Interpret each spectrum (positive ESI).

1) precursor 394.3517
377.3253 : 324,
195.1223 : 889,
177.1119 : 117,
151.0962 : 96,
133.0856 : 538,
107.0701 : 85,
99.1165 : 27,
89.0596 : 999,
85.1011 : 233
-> Likely formula C21H44O5 ([M+NH4]+, ion C21H48NO5+). Likely class: Organooxygen compounds. (p = 0.96). Retention time: 5.9 min.
Possible structures for C21H44O5 [M+NH4]+ (probability): 13% 2-[2-[2-(2-tridecoxyethoxy)ethoxy]ethoxy]ethanol, CCCCCCCCCCCCCOCCOCCOCCOCCO; 6% 2-[2-[2-(2-tridecan-7-yloxyethoxy)ethoxy]ethoxy]ethanol, CCCCCCC(CCCCCC)OCCOCCOCCOCCO; 4% CCCCCCCCCCCC(C)OCCOCCOCCOCCO (in silico); 77% other
Annotated peaks: 377.3253 C21H45O5+; 195.1223 C8H19O5+; 151.0962 C6H15O4+; 107.0701 C4H11O3+; 85.1011 C6H13+

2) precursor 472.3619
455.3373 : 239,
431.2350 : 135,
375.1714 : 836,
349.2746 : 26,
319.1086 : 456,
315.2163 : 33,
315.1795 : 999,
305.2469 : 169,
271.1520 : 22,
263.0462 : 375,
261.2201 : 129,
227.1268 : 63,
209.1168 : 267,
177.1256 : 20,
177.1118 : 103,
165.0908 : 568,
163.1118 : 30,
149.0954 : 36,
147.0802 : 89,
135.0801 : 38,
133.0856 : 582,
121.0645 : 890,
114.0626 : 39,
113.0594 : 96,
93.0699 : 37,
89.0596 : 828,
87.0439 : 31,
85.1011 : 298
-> Likely formula C26H46O6 ([M+NH4]+, ion C26H50NO6+). Likely class: Benzene and substituted derivatives. (p = 0.96). Retention time: 5.9 min.
Possible structures for C26H46O6 [M+NH4]+ (probability): 7% CCCCCCCC(C)(C)c1ccc(OCCOCCOCCOCCOCCO)cc1 (in silico); 6% CCCCCCCCCCc1ccc(OCCOCCOCCOCCOCCO)cc1 (in silico); 87% other
Annotated peaks: 315.1795 C16H27O6+; 227.1268 C12H19O4+; 209.1168 C12H17O3+; 165.0908 C10H13O2+; 147.0802 C10H11O+; 121.0645 C8H9O+; 113.0594 C6H9O2+; 85.1011 C6H13+

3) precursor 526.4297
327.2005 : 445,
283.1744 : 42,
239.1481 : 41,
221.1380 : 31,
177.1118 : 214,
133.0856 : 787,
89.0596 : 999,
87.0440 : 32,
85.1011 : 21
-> Likely formula C27H56O8 ([M+NH4]+, ion C27H60NO8+). Likely class: Organooxygen compounds. (p = 0.99). Retention time: 6.0 min.
Possible structures for C27H56O8 [M+NH4]+ (probability): 19% CCCCCCCCCCCCCOCCOCCOCCOCCOCCOCCOCCO; 10% CCCCCCCCCCCC(C)OCCOCCOCCOCCOCCOCCOCCO (in silico); 71% other
Annotated peaks: 327.2005 C14H31O8+; 283.1744 C12H27O7+; 239.1481 C10H23O6+

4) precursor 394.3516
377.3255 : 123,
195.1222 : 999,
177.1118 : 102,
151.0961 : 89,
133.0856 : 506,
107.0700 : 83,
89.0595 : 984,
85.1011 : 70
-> Likely formula C21H44O5 ([M+NH4]+, ion C21H48NO5+). Likely class: Organooxygen compounds. (p = 0.98). Retention time: 6.0 min.
Possible structures for C21H44O5 [M+NH4]+ (probability): 13% 2-[2-[2-(2-tridecoxyethoxy)ethoxy]ethoxy]ethanol, CCCCCCCCCCCCCOCCOCCOCCOCCO; 6% 2-[2-[2-(2-tridecan-7-yloxyethoxy)ethoxy]ethoxy]ethanol, CCCCCCC(CCCCCC)OCCOCCOCCOCCO; 4% CCCCCCCCCCCC(C)OCCOCCOCCOCCO (in silico); 77% other
Annotated peaks: 377.3255 C21H45O5+; 195.1222 C8H19O5+; 151.0961 C6H15O4+; 107.0700 C4H11O3+; 85.1011 C6H13+

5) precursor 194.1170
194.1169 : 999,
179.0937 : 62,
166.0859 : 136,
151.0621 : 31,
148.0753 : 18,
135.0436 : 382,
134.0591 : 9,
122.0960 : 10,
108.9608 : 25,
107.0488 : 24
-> Ion formula C11H16NO2+; adduct and structure open. (p = 1.00). Retention time: 6.1 min.
Possible structures (probability): 24% Ethyl 4-(dimethylamino)benzoate, CCOC(=O)c1ccc(N(C)C)cc1 as [M+H]+; 7% 2-ethoxy-4-[1-hydroxy-2-(methylamino)ethyl]phenol, CCOc1cc(C(O)CNC)ccc1O as [M+H-H2O]+; 69% other
Annotated peaks: 194.1169 precursor; 179.0937 C10H13NO2+•; 166.0859 C9H12NO2+; 148.0753 C9H10NO+; 135.0436 C8H7O2+; 107.0488 C7H7O+

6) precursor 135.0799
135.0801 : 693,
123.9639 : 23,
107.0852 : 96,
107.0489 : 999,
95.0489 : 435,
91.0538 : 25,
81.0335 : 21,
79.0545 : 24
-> Ion formula C9H11O+; adduct and structure open. Likely class: Phenol ethers. (p = 1.00). Retention time: 6.1 min.
Annotated peaks: 135.0801 precursor; 107.0852 C8H11+; 107.0489 C7H7O+; 95.0489 C6H7O+

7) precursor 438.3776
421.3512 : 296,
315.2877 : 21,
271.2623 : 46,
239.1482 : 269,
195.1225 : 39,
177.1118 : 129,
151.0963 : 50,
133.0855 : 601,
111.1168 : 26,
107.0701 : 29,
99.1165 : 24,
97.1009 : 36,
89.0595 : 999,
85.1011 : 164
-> Likely formula C23H48O6 ([M+NH4]+, ion C23H52NO6+). Likely class: Organooxygen compounds. (p = 0.99). Retention time: 6.1 min.
Possible structures for C23H48O6 [M+NH4]+ (probability): 30% 2-[2-[2-[2-(2-tridecoxyethoxy)ethoxy]ethoxy]ethoxy]ethanol, CCCCCCCCCCCCCOCCOCCOCCOCCOCCO; 70% other
Annotated peaks: 421.3512 C23H49O6+; 239.1482 C10H23O6+; 151.0963 C6H15O4+; 85.1011 C6H13+

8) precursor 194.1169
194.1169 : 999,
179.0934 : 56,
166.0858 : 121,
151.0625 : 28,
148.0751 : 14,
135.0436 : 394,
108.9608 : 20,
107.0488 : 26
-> Ion formula C11H16NO2+; adduct and structure open. (p = 1.00). Retention time: 6.2 min.
Possible structures (probability): 24% Ethyl 4-(dimethylamino)benzoate, CCOC(=O)c1ccc(N(C)C)cc1 as [M+H]+; 7% 2-ethoxy-4-[1-hydroxy-2-(methylamino)ethyl]phenol, CCOc1cc(C(O)CNC)ccc1O as [M+H-H2O]+; 69% other
Annotated peaks: 194.1169 precursor; 179.0934 C10H13NO2+•; 166.0858 C9H12NO2+; 135.0436 C8H7O2+; 107.0488 C7H7O+

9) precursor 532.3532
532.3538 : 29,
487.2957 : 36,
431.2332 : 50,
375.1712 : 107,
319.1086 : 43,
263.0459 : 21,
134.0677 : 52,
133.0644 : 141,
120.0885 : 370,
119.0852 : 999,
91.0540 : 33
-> Unknown. Retention time: 6.5 min.

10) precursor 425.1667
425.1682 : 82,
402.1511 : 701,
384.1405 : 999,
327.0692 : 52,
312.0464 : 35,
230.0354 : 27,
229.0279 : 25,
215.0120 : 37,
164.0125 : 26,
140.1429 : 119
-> Unassigned. Retention time: 6.7 min.

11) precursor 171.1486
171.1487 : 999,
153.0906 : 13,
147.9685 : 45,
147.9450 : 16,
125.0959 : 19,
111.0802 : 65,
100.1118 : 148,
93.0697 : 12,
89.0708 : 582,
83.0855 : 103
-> Likely formula C9H18N2O ([M+H]+, ion C9H19N2O+). (p = 0.96). Retention time: 6.9 min.
Possible structures for C9H18N2O [M+H]+ (probability): 23% 1-Cyclohexyl-3-ethylurea, CCNC(=O)NC1CCCCC1; 7% 2-amino-N-cyclohexylpropanamide, CC(N)C(=O)NC1CCCCC1; 70% other
Annotated peaks: 171.1487 precursor; 111.0802 C7H11O+; 100.1118 C6H14N+; 89.0708 C3H9N2O+; 83.0855 C6H11+

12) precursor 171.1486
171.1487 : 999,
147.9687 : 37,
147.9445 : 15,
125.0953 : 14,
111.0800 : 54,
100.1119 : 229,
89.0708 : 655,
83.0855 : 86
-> Likely formula C9H18N2O ([M+H]+, ion C9H19N2O+). (p = 0.98). Retention time: 7.3 min.
Possible structures for C9H18N2O [M+H]+ (probability): 24% 1-Cyclohexyl-3-ethylurea, CCNC(=O)NC1CCCCC1; 7% 2-amino-N-cyclohexylpropanamide, CC(N)C(=O)NC1CCCCC1; 69% other
Annotated peaks: 171.1487 precursor; 111.0800 C7H11O+; 100.1119 C6H14N+; 89.0708 C3H9N2O+; 83.0855 C6H11+

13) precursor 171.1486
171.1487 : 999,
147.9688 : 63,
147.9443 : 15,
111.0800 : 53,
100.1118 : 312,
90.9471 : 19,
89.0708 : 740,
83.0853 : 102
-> Likely formula C9H18N2O ([M+H]+, ion C9H19N2O+). (p = 0.98). Retention time: 7.4 min.
Possible structures for C9H18N2O [M+H]+ (probability): 24% 1-Cyclohexyl-3-ethylurea, CCNC(=O)NC1CCCCC1; 7% 2-amino-N-cyclohexylpropanamide, CC(N)C(=O)NC1CCCCC1; 69% other
Annotated peaks: 171.1487 precursor; 111.0800 C7H11O+; 100.1118 C6H14N+; 89.0708 C3H9N2O+; 83.0853 C6H11+

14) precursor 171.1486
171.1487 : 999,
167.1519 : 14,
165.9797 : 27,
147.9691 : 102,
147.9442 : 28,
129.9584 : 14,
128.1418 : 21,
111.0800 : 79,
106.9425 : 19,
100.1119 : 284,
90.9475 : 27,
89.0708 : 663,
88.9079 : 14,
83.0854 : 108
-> Likely formula C9H18N2O ([M+H]+, ion C9H19N2O+). (p = 0.97). Retention time: 7.5 min.
Possible structures for C9H18N2O [M+H]+ (probability): 24% 1-Cyclohexyl-3-ethylurea, CCNC(=O)NC1CCCCC1; 7% 2-amino-N-cyclohexylpropanamide, CC(N)C(=O)NC1CCCCC1; 69% other
Annotated peaks: 171.1487 precursor; 111.0800 C7H11O+; 100.1119 C6H14N+; 89.0708 C3H9N2O+; 83.0854 C6H11+

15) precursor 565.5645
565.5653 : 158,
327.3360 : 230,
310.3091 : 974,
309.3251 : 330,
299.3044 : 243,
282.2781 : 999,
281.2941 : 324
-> Ion formula C36H73N2O2+; adduct and structure open. Likely class: Fatty Acyls. (p = 1.00). Retention time: 8.0 min.
Annotated peaks: 565.5653 precursor; 327.3360 C20H43N2O+; 310.3091 C20H40NO+; 309.3251 C20H41N2+; 299.3044 C18H39N2O+; 282.2781 C18H36NO+; 281.2941 C18H37N2+

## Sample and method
Sample origin: Homo sapiens
Mass spectrometer: Q Exactive
Study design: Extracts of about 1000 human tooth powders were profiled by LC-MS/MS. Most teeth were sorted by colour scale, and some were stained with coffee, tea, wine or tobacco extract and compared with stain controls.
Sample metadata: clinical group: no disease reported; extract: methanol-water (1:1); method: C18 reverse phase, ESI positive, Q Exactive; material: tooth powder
Study: phase2 1000 teeth
